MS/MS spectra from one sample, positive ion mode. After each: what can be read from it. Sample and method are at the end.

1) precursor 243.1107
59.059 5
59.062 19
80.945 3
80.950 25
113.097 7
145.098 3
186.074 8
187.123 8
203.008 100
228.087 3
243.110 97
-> Not annotated. tR 0.8 min.

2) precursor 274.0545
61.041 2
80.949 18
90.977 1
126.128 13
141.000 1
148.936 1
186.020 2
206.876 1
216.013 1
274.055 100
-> No annotation. tR 0.8 min.

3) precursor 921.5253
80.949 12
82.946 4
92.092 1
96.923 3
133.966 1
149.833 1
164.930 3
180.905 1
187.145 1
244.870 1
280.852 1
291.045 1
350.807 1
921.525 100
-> No confident match or formula. tR 0.8 min.

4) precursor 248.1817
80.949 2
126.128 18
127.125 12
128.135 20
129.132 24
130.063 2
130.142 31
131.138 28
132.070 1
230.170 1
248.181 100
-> Unassigned. tR 0.7 min.

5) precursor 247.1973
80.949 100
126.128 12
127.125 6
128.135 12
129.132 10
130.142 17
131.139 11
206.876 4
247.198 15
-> Not annotated. tR 0.7 min.

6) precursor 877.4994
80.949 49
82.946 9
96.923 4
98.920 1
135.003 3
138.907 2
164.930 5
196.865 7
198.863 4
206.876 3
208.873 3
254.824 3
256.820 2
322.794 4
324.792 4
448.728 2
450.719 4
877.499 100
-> Unknown. tR 0.8 min.

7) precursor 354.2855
59.050 22 C3H7O+
87.045 12 C4H7O2+
89.060 3
101.097 3
103.076 100 C5H11O2+
104.079 3
119.071 4
163.133 3
175.133 4 C9H19O3+
-> C17H40NO6+; most likely C17H36O6 as [M+NH4]+. No structure assigned. Likely class: Organooxygen compounds. tR 1.0 min.
Structure candidates for C17H36O6 [M+NH4]+, most likely first: CCCCOCCOCCOCOCCOCCOCCCC (0.42); not listed (0.58)

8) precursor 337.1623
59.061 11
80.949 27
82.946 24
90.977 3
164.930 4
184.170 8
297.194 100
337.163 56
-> Unassigned. tR 0.8 min.

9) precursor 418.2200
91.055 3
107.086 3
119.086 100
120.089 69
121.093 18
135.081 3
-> No confident match or formula. tR 0.9 min.

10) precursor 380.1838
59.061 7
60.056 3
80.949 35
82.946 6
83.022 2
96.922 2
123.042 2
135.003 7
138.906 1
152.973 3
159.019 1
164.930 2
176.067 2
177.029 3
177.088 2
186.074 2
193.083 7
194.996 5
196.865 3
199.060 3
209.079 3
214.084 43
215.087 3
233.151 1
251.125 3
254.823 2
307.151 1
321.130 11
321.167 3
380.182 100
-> Not annotated. tR 0.8 min.

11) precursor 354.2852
59.050 22 C3H7O+
87.045 11 C4H7O2+
101.097 3
103.076 100 C5H11O2+
104.079 3
119.071 3
175.133 5 C9H19O3+
-> C17H40NO6+; most likely C17H36O6 as [M+NH4]+. No structure assigned. Likely class: Organooxygen compounds. tR 1.1 min.
Structure candidates for C17H36O6 [M+NH4]+, most likely first: CCCCOCCOCCOCOCCOCCOCCCC (0.42); not listed (0.58)

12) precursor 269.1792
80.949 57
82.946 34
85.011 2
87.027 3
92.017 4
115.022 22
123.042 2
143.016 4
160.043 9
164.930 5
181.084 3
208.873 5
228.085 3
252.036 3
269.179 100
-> No annotation. tR 0.8 min.

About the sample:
Source: Homo sapiens
Study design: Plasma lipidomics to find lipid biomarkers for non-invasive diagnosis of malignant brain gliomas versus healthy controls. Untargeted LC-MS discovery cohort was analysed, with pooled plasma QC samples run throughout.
Extract: chloroform/methanol (2:1)
Material: plasma
Method: positive mode (ESI+)
Title: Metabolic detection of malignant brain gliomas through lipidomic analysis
